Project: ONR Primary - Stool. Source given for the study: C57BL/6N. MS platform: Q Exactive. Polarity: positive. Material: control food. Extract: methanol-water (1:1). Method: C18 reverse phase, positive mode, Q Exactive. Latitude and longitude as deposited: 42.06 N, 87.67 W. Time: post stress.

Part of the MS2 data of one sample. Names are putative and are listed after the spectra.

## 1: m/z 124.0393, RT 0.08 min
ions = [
    (53.039, 1, "C4H5+"),
    (67.054, 1),
    (68.050, 1, "C4H6N+"),
    (69.034, 1, "C4H5O+"),
    (79.054, 2),
    (80.050, 7, "C5H6N+"),
    (81.070, 1),
    (82.065, 1),
    (95.049, 4),
    (96.044, 8, "C5H6NO+"),
    (97.008, 3),
    (97.028, 11, "C5H5O2+"),
    (100.025, 1),
    (107.060, 2),
    (112.039, 1),
    (124.039, 100, "C6H6NO2+ (precursor)")
]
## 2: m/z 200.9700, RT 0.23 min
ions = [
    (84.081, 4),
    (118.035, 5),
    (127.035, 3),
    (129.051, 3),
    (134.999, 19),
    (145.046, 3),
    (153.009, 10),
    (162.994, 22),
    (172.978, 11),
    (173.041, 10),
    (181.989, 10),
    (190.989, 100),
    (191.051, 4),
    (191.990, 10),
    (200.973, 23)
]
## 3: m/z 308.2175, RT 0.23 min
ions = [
    (72.081, 57, "C4H10N+"),
    (84.081, 82, "C5H10N+"),
    (98.096, 18, "C6H12N+"),
    (112.112, 76, "C7H14N+"),
    (115.123, 9, "C6H15N2+"),
    (128.071, 22, "C6H10NO2+"),
    (129.139, 63, "C7H17N2+"),
    (130.086, 12, "C6H12NO2+"),
    (146.165, 19, "C7H20N3+"),
    (176.092, 10, "C7H14NO4+"),
    (185.128, 27),
    (198.112, 15, "C10H16NO3+"),
    (203.139, 8, "C9H19N2O3+"),
    (216.123, 41, "C10H18NO4+"),
    (221.150, 10, "C9H21N2O4+"),
    (225.123, 21),
    (234.134, 25, "C10H20NO5+"),
    (239.160, 10, "C9H23N2O5+"),
    (272.197, 23, "C13H26N3O3+"),
    (273.144, 11),
    (290.207, 15, "C13H28N3O4+"),
    (308.217, 100, "C13H30N3O5+ (precursor)")
]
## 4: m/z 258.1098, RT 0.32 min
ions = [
    (60.081, 3, "C3H10N+"),
    (86.096, 7, "C5H12N+"),
    (104.107, 100, "C5H14NO+"),
    (125.000, 11, "C2H6O4P+"),
    (184.073, 8, "C5H15NO4P+"),
    (258.110, 11, "C8H21NO6P+ (precursor)")
]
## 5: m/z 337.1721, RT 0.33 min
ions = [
    (60.056, 25),
    (70.065, 87, "C4H8N+"),
    (72.081, 13, "C4H10N+"),
    (84.081, 11, "C5H10N+"),
    (112.087, 30, "C5H10N3+"),
    (114.091, 12, "C6H12NO+"),
    (114.103, 26, "C5H12N3+"),
    (116.071, 11, "C5H10NO2+"),
    (128.071, 9, "C6H10NO2+"),
    (130.097, 13, "C5H12N3O+"),
    (131.129, 6, "C5H15N4+"),
    (150.091, 6, "C9H12NO+"),
    (158.093, 14, "C6H12N3O2+"),
    (173.140, 16, "C7H17N4O+"),
    (175.119, 32, "C6H15N4O2+"),
    (198.112, 11, "C10H16NO3+"),
    (242.102, 13, "C11H16NO5+"),
    (253.118, 8),
    (257.161, 18, "C11H21N4O3+"),
    (260.113, 9, "C11H18NO6+"),
    (319.161, 11, "C12H23N4O6+"),
    (337.171, 100, "C12H25N4O7+ (precursor)")
]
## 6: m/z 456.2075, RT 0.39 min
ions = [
    (69.034, 7, "C4H5O+"),
    (81.034, 11, "C5H5O+"),
    (85.028, 24, "C4H5O2+"),
    (86.097, 30, "C5H12N+"),
    (88.039, 18, "C3H6NO2+"),
    (97.028, 17, "C5H5O2+"),
    (127.039, 16, "C6H7O3+"),
    (132.102, 28, "C6H14NO2+"),
    (133.032, 6),
    (144.102, 11, "C7H14NO2+"),
    (145.050, 8, "C6H9O4+"),
    (150.059, 6),
    (210.113, 19, "C11H16NO3+"),
    (212.128, 12, "C11H18NO3+"),
    (230.139, 44, "C11H20NO4+"),
    (248.149, 9, "C11H22NO5+"),
    (258.133, 71, "C12H20NO5+"),
    (259.137, 6),
    (276.095, 13),
    (276.144, 100, "C12H22NO6+"),
    (294.100, 8),
    (438.198, 13, "C18H32NO11+")
]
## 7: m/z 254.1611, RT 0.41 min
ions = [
    (60.081, 5, "C3H10N+"),
    (70.065, 4, "C4H8N+"),
    (72.081, 3),
    (84.081, 6, "C5H10N+"),
    (120.081, 4, "C8H10N+"),
    (125.071, 4),
    (149.060, 5),
    (153.054, 5),
    (153.066, 4),
    (167.118, 9, "C9H15N2O+"),
    (194.129, 13, "C10H16N3O+"),
    (195.065, 5),
    (195.113, 100, "C10H15N2O2+"),
    (196.116, 4),
    (208.097, 4),
    (237.134, 5, "C11H17N4O2+"),
    (254.161, 75, "C11H20N5O2+ (precursor)")
]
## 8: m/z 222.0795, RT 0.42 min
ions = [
    (61.011, 15, "C2H5S+"),
    (68.050, 6, "C4H6N+"),
    (70.065, 4, "C4H8N+"),
    (84.081, 5, "C5H10N+"),
    (87.026, 4, "C4H7S+"),
    (87.044, 3),
    (88.039, 15, "C3H6NO2+"),
    (128.071, 100, "C6H10NO2+"),
    (130.065, 13),
    (132.044, 6, "C8H6NO+"),
    (133.032, 28, "C5H9O2S+"),
    (157.076, 8),
    (158.060, 26),
    (159.064, 6),
    (162.058, 3),
    (175.087, 53),
    (176.074, 61, "C7H14NO2S+"),
    (176.090, 12),
    (194.081, 3),
    (203.082, 4),
    (204.065, 3)
]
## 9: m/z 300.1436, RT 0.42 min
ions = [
    (70.065, 8, "C4H8N+"),
    (72.081, 4, "C4H10N+"),
    (84.081, 8, "C5H10N+"),
    (93.070, 3),
    (121.065, 100, "C8H9O+"),
    (122.071, 16),
    (123.074, 3),
    (136.062, 4),
    (144.066, 5, "C6H10NO3+"),
    (150.091, 15, "C9H12NO+"),
    (162.076, 9, "C6H12NO4+"),
    (264.123, 8, "C14H18NO4+"),
    (282.133, 86, "C14H20NO5+"),
    (283.137, 5),
    (300.144, 9, "C14H22NO6+ (precursor)")
]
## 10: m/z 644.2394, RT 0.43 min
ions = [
    (61.029, 5, "C2H5O2+"),
    (69.034, 7, "C4H5O+"),
    (81.034, 3),
    (85.029, 100, "C4H5O2+"),
    (91.039, 7, "C3H7O3+"),
    (97.028, 25, "C5H5O2+"),
    (99.044, 4, "C5H7O2+"),
    (109.028, 22, "C6H5O2+"),
    (127.039, 42, "C6H7O3+"),
    (141.055, 34, "C7H9O3+"),
    (145.050, 67, "C6H9O4+"),
    (163.060, 16, "C6H11O5+"),
    (177.054, 4),
    (207.065, 8, "C11H11O4+"),
    (267.086, 7, "C13H15O6+"),
    (325.114, 4, "C12H21O10+")
]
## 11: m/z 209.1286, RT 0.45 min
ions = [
    (70.065, 46, "C4H8N+"),
    (72.081, 3, "C4H10N+"),
    (81.034, 3, "C5H5O+"),
    (84.044, 15, "C4H6NO+"),
    (84.081, 5, "C5H10N+"),
    (87.044, 11, "C4H7O2+"),
    (106.029, 5, "C6H4NO+"),
    (121.065, 6, "C8H9O+"),
    (123.092, 19, "C7H11N2+"),
    (149.060, 3, "C9H9O2+"),
    (149.107, 3, "C9H13N2+"),
    (150.055, 51, "C8H8NO2+"),
    (164.070, 8, "C9H10NO2+"),
    (164.082, 15),
    (164.106, 3, "C10H14NO+"),
    (166.086, 3),
    (177.055, 6),
    (181.097, 26, "C9H13N2O2+"),
    (182.081, 5),
    (192.065, 5),
    (192.102, 3, "C11H14NO2+"),
    (209.128, 100, "C11H17N2O2+ (precursor)")
]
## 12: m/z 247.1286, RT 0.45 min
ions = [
    (70.065, 7),
    (72.081, 100, "C4H10N+"),
    (84.044, 46, "C4H6NO+"),
    (84.081, 7),
    (86.096, 22, "C5H12N+"),
    (87.032, 6),
    (98.060, 5),
    (98.096, 4),
    (118.086, 70, "C5H12NO2+"),
    (130.050, 18, "C5H8NO3+"),
    (131.058, 9),
    (156.102, 6, "C8H14NO2+"),
    (174.040, 4),
    (182.117, 8),
    (184.097, 27, "C9H14NO3+"),
    (200.128, 34),
    (201.132, 6),
    (218.139, 3),
    (228.123, 11),
    (230.103, 17, "C10H16NO5+"),
    (230.138, 9),
    (247.130, 12, "C10H19N2O5+ (precursor)")
]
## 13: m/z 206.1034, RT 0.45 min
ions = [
    (71.049, 28, "C4H7O+"),
    (72.081, 6),
    (84.081, 4, "C5H10N+"),
    (86.060, 3),
    (90.055, 9),
    (95.060, 14, "C5H7N2+"),
    (108.044, 4, "C6H6NO+"),
    (112.076, 3, "C6H10NO+"),
    (119.049, 3),
    (128.070, 3),
    (135.092, 5, "C8H11N2+"),
    (136.062, 10, "C5H6N5+"),
    (147.044, 8),
    (159.121, 4),
    (160.077, 5),
    (162.103, 11),
    (170.081, 3),
    (174.077, 68, "C8H8N5+"),
    (175.039, 3),
    (188.092, 9, "C9H10N5+"),
    (189.055, 3),
    (206.103, 100, "C9H12N5O+ (precursor)")
]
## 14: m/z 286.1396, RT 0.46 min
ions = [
    (70.065, 61, "C4H8N+"),
    (72.081, 11, "C4H10N+"),
    (84.044, 7, "C4H6NO+"),
    (84.081, 16, "C5H10N+"),
    (85.028, 7, "C4H5O2+"),
    (86.096, 14, "C5H12N+"),
    (106.029, 15, "C6H4NO+"),
    (112.076, 85, "C6H10NO+"),
    (116.071, 10, "C5H10NO2+"),
    (124.039, 100, "C6H6NO2+"),
    (130.050, 9, "C5H8NO3+"),
    (140.071, 46, "C7H10NO2+"),
    (164.082, 11, "C8H10N3O+"),
    (169.133, 7, "C9H17N2O+"),
    (173.092, 9, "C7H13N2O3+"),
    (185.092, 46, "C8H13N2O3+"),
    (197.056, 6, "C8H9N2O4+"),
    (210.088, 18, "C9H12N3O3+"),
    (250.072, 7),
    (254.077, 10),
    (268.080, 7),
    (286.140, 13, "C12H20N3O5+ (precursor)")
]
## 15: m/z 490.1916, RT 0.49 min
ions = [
    (69.034, 7, "C4H5O+"),
    (70.066, 9, "C4H8N+"),
    (84.081, 6, "C5H10N+"),
    (85.028, 21, "C4H5O2+"),
    (86.096, 7, "C5H12N+"),
    (97.028, 15, "C5H5O2+"),
    (120.081, 42, "C8H10N+"),
    (127.039, 14, "C6H7O3+"),
    (129.102, 5),
    (132.081, 24, "C9H10N+"),
    (143.058, 7),
    (166.086, 40, "C9H12NO2+"),
    (178.086, 13, "C10H12NO2+"),
    (198.092, 6, "C13H12NO+"),
    (244.097, 22, "C14H14NO3+"),
    (246.112, 8, "C14H16NO3+"),
    (264.123, 32, "C14H18NO4+"),
    (292.118, 75, "C15H18NO5+"),
    (293.120, 7),
    (310.128, 100, "C15H20NO6+"),
    (311.132, 6),
    (472.182, 9, "C21H30NO11+")
]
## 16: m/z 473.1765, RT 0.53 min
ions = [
    (81.034, 22, "C5H5O+"),
    (84.045, 15, "C4H6NO+"),
    (97.028, 32, "C5H5O2+"),
    (111.044, 11, "C6H7O2+"),
    (130.050, 26, "C5H8NO3+"),
    (136.076, 27, "C8H10NO+"),
    (162.055, 12, "C9H8NO2+"),
    (164.070, 9, "C9H10NO2+"),
    (165.055, 39, "C9H9O3+"),
    (176.071, 12, "C10H10NO2+"),
    (182.081, 26, "C9H12NO3+"),
    (192.065, 9, "C10H10NO3+"),
    (194.081, 14, "C10H12NO3+"),
    (202.086, 16, "C12H12NO2+"),
    (208.060, 100, "C10H10NO4+"),
    (226.071, 9, "C10H12NO5+"),
    (238.071, 22, "C11H12NO5+"),
    (248.092, 21, "C13H14NO4+"),
    (256.082, 14, "C11H14NO6+"),
    (294.097, 27, "C14H16NO6+"),
    (389.134, 47, "C19H21N2O7+"),
    (437.155, 19, "C20H25N2O9+")
]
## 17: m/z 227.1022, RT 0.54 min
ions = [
    (70.065, 41, "C4H8N+ pyrrolinium (proline/pyrrolidine immonium)"),
    (84.044, 63, "C4H6NO+"),
    (84.081, 11, "C5H10N+"),
    (86.096, 4, "C5H12N+"),
    (108.044, 10),
    (116.071, 100, "C5H10NO2+"),
    (126.055, 9, "C6H8NO2+"),
    (138.055, 4, "C7H8NO2+"),
    (139.039, 13, "C7H7O3+"),
    (142.050, 3),
    (154.050, 7, "C7H8NO3+"),
    (181.097, 15, "C9H13N2O2+"),
    (181.132, 3),
    (182.045, 5, "C8H8NO4+"),
    (209.092, 10, "C10H13N2O3+"),
    (227.103, 22, "C10H15N2O4+ (precursor)")
]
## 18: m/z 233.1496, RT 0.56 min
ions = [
    (56.050, 9, "C3H6N+"),
    (58.066, 4),
    (70.065, 6, "C4H8N+"),
    (72.081, 7, "C4H10N+"),
    (74.060, 100, "C3H8NO+"),
    (84.044, 4),
    (84.081, 4),
    (85.029, 12, "C4H5O2+"),
    (86.097, 32, "C5H12N+"),
    (101.071, 4),
    (132.102, 30, "C6H14NO2+"),
    (133.032, 8),
    (140.107, 12, "C8H14NO+"),
    (160.079, 3),
    (169.134, 3),
    (187.144, 22, "C9H19N2O2+"),
    (188.110, 11),
    (214.144, 4),
    (215.140, 5, "C10H19N2O3+"),
    (233.150, 9, "C10H21N2O4+ (precursor)")
]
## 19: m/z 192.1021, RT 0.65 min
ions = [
    (70.065, 3, "C4H8N+"),
    (84.081, 4, "C5H10N+"),
    (105.070, 4, "C8H9+"),
    (118.065, 3, "C8H8N+"),
    (119.073, 4),
    (120.081, 6, "C8H10N+"),
    (121.065, 3, "C8H9O+"),
    (123.055, 3),
    (131.126, 3),
    (136.076, 3, "C8H10NO+"),
    (146.060, 7, "C9H8NO+"),
    (146.096, 45, "C10H12N+"),
    (147.081, 2, "C10H11O+"),
    (150.055, 1),
    (160.076, 2, "C10H10NO+"),
    (164.071, 3, "C9H10NO2+"),
    (164.984, 4),
    (174.055, 3),
    (174.091, 4, "C11H12NO+"),
    (192.102, 100, "C11H14NO2+ (precursor)")
]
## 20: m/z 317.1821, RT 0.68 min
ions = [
    (70.065, 23, "C4H8N+"),
    (84.081, 29, "C5H10N+"),
    (86.060, 64, "C4H8NO+"),
    (86.097, 89, "C5H12N+"),
    (87.055, 10, "C3H7N2O+"),
    (116.070, 11, "C5H10NO2+"),
    (128.071, 17, "C6H10NO2+"),
    (130.086, 11, "C6H12NO2+"),
    (132.102, 13, "C6H14NO2+"),
    (141.066, 72, "C6H9N2O2+"),
    (152.034, 10, "C7H6NO3+"),
    (154.086, 22, "C8H12NO2+"),
    (158.093, 21, "C6H12N3O2+"),
    (166.086, 21, "C9H12NO2+"),
    (169.061, 63, "C7H9N2O3+"),
    (172.097, 51, "C8H14NO3+"),
    (186.087, 100, "C7H12N3O3+"),
    (189.123, 25, "C8H17N2O3+"),
    (212.091, 23, "C10H14NO4+"),
    (229.119, 17, "C10H17N2O4+"),
    (246.144, 15, "C10H20N3O4+"),
    (254.150, 64, "C12H20N3O3+")
]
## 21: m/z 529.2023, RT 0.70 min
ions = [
    (70.065, 6, "C4H8N+"),
    (85.029, 23, "C4H5O2+"),
    (97.028, 11, "C5H5O2+"),
    (130.065, 21, "C9H8N+"),
    (144.081, 18, "C10H10N+"),
    (146.060, 6, "C9H8NO+"),
    (154.086, 70, "C8H12NO2+"),
    (156.081, 24, "C11H10N+"),
    (168.081, 11, "C12H10N+"),
    (172.097, 22, "C8H14NO3+"),
    (188.070, 25, "C11H10NO2+"),
    (189.123, 10, "C8H17N2O3+"),
    (202.086, 14, "C12H12NO2+"),
    (229.097, 100, "C13H13N2O2+"),
    (257.150, 11, "C12H21N2O4+"),
    (258.112, 10, "C15H16NO3+"),
    (271.108, 14, "C15H15N2O3+"),
    (274.177, 5),
    (276.123, 15, "C15H18NO4+"),
    (331.129, 19, "C17H19N2O5+"),
    (332.112, 19, "C17H18NO6+"),
    (349.140, 33, "C17H21N2O6+")
]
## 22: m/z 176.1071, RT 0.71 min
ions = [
    (60.056, 32),
    (70.065, 52, "C4H8N+"),
    (94.065, 25, "C6H8N+"),
    (116.071, 29),
    (117.033, 6, "C8H5O+"),
    (120.081, 7, "C8H10N+"),
    (130.065, 9, "C9H8N+"),
    (130.098, 11),
    (131.002, 10),
    (132.081, 7, "C9H10N+"),
    (134.096, 6, "C9H12N+"),
    (143.073, 7),
    (145.028, 18),
    (148.076, 6, "C9H10NO+"),
    (148.112, 100, "C10H14N+"),
    (149.012, 21),
    (149.060, 6),
    (149.116, 13),
    (158.096, 52, "C11H12N+"),
    (159.101, 9),
    (160.100, 6),
    (176.107, 41, "C11H14NO+ (precursor)")
]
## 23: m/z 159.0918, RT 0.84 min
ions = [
    (72.081, 3),
    (115.054, 3, "C9H7+"),
    (117.057, 4),
    (118.065, 3),
    (130.065, 16, "C9H8N+"),
    (132.081, 77, "C9H10N+"),
    (133.084, 3),
    (140.071, 3),
    (142.065, 11, "C10H8N+"),
    (159.092, 100, "C10H11N2+ (precursor)")
]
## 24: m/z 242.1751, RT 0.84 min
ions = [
    (70.065, 6, "C4H8N+"),
    (72.081, 3),
    (83.061, 27),
    (84.081, 17, "C5H10N+"),
    (86.096, 30, "C5H12N+"),
    (104.107, 5, "C5H14NO+"),
    (124.039, 3),
    (133.032, 5),
    (196.097, 4),
    (196.144, 4),
    (196.170, 100, "C12H22NO+"),
    (197.129, 4),
    (197.173, 4),
    (224.091, 5),
    (242.175, 43, "C13H24NO3+ (precursor)")
]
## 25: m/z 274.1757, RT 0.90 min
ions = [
    (61.011, 3),
    (70.066, 8, "C4H8N+"),
    (72.081, 15, "C4H10N+"),
    (84.081, 85, "C5H10N+"),
    (85.084, 6),
    (86.097, 52, "C5H12N+"),
    (87.027, 5),
    (115.087, 100, "C5H11N2O+"),
    (130.086, 46, "C6H12NO2+"),
    (131.090, 5),
    (132.102, 43, "C6H14NO2+"),
    (133.032, 39),
    (142.050, 3),
    (143.082, 48, "C6H11N2O2+"),
    (144.138, 6, "C8H18NO+"),
    (157.076, 8, "C10H9N2+"),
    (157.134, 4, "C8H17N2O+"),
    (203.082, 6),
    (203.139, 18, "C9H19N2O3+"),
    (210.185, 12),
    (256.064, 5),
    (256.191, 5)
]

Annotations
1 (124.0393): Ion C6H6NO2+, likely [M+H]+ of C6H5NO2; structure open.
Candidates for C6H5NO2 [M+H]+, with the chance of each: 0.46 nicotinic acid, O=C(O)c1cccnc1; 0.07 Isonicotinic acid, O=C(O)c1ccncc1; 0.47 none of these
2 (200.9700): No confident match or formula.
3 (308.2175): Ion C13H30N3O5+, likely [M+H]+ of C13H29N3O5; structure open. Likely class: Organooxygen compounds.
4 (258.1098): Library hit: Glycero-3-phosphocholine; C8H20NO6P; [M+H]+; C[N+](C)(C)CCOP(=O)([O-])OCC(O)CO. (Lipids and lipid-like molecules / Glycerophospholipids)
5 (337.1721): Ion C12H25N4O7+, likely [M+H]+ of C12H24N4O7; structure open.
Candidates for C12H24N4O7 [M+H]+, with the chance of each: 0.22 N2-Fructopyranosylarginine, N=C(N)NCCCC(NCC1(O)OCC(O)C(O)C1O)C(=O)O; 0.09 NC(N)=NCCCC(NCC(=O)C(O)C(O)C(O)CO)C(=O)O; 0.05 NC(N)=NCCCC(NC1C(O)OC(CO)C(O)C1O)C(=O)O; 0.64 none of these
6 (456.2075): Ion formula C18H34NO12+; adduct and structure open.
7 (254.1611): Ion formula C11H20N5O2+; adduct and structure open. Likely class: Carboxylic acids and derivatives.
8 (222.0795): Ion C8H16NO4S+, likely [M+H]+ of C8H15NO4S; structure open. Likely class: Carboxylic acids and derivatives.
9 (300.1436): Ion C14H22NO6+, likely [M+H]+ of C14H21NO6; structure open.
Candidates for C14H21NO6 [M+H]+, with the chance of each: 0.07 OCC1OC(O)(CNCCc2ccc(O)cc2)C(O)C1O (in silico); 0.07 O=C(CNCCc1ccc(O)cc1)C(O)C(O)C(O)CO (in silico); 0.86 none of these
10 (644.2394): Ion formula C25H42NO18+; adduct and structure open.
11 (209.1286): Ion formula C11H17N2O2+; adduct and structure open.
12 (247.1286): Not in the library, but it fragments like gamma-Glutamylleucine (CC(C)CC(NC(=O)CCC(N)C(=O)O)C(=O)O) offset by -14.0157 = -CH2. Ion C10H19N2O5+, neutral C10H18N2O5. The formula is firmer than the structure.
13 (206.1034): The ion is best explained as C9H12N5O+.
14 (286.1396): Ion C12H20N3O5+, likely [M+H]+ of C12H19N3O5; structure open.
15 (490.1916): Ion formula C21H32NO12+; adduct and structure open.
16 (473.1765): Ion C20H29N2O11+, likely [M+H]+ of C20H28N2O11; structure open. Likely class: Carboxylic acids and derivatives.
Candidates for C20H28N2O11 [M+H]+, with the chance of each: 0.12 O=C(CCC(NCC(=O)C(O)C(O)C(O)CO)C(=O)O)NC(Cc1ccc(O)cc1)C(=O)O (in silico); 0.88 none of these
17 (227.1022): PyroGlu-Pro, C10H14N2O4, [M+H]+, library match (level 2). SMILES O=C1CCC(C(=O)N2CCCC2C(=O)O)N1. Belongs to Carboxylic acids and derivatives.
18 (233.1496): Ion formula C10H21N2O4+; adduct and structure open. Likely class: Carboxylic acids and derivatives.
19 (192.1021): Ion formula C11H14NO2+; adduct and structure open.
20 (317.1821): Ion C13H25N4O5+, likely [M+H]+ of C13H24N4O5; structure open. Likely class: Polypeptides.
Candidates for C13H24N4O5 [M+H]+, with the chance of each: 0.14 Ala-Asn-Leu, CC(C)CC(NC(=O)C(CC(N)=O)NC(=O)C(C)N)C(=O)O; 0.07 Ala-Asn-Ile, CCC(C)C(NC(=O)C(CC(N)=O)NC(=O)C(C)N)C(=O)O; 0.79 none of these
21 (529.2023): Ion C23H33N2O12+, likely [M+H]+ of C23H32N2O12; structure open.
22 (176.1071): Ion formula C11H14NO+; adduct and structure open.
23 (159.0918): Ion C10H11N2+, likely [M+H]+ of C10H10N2; structure open.
Candidates for C10H10N2 [M+H]+, with the chance of each: 0.15 1,2,3,4-tetrahydropyrrolo[2,3-b]indole, c1ccc2c3c([nH]c2c1)NCC3; 0.85 none of these
24 (242.1751): Ion C13H24NO3+, likely [M+H]+ of C13H23NO3; structure open. Likely class: Carboxylic acids and derivatives.
25 (274.1757): Ion C12H24N3O4+, likely [M+H]+ of C12H23N3O4; structure open.
Candidates for C12H23N3O4 [M+H]+, with the chance of each: 0.07 Ala-Ala-Leu, CC(C)CC(NC(=O)C(C)NC(=O)C(C)N)C(=O)O; 0.03 Ala-Ala-Ile, CCC(C)C(NC(=O)C(C)NC(=O)C(C)N)C(=O)O; 0.90 none of these
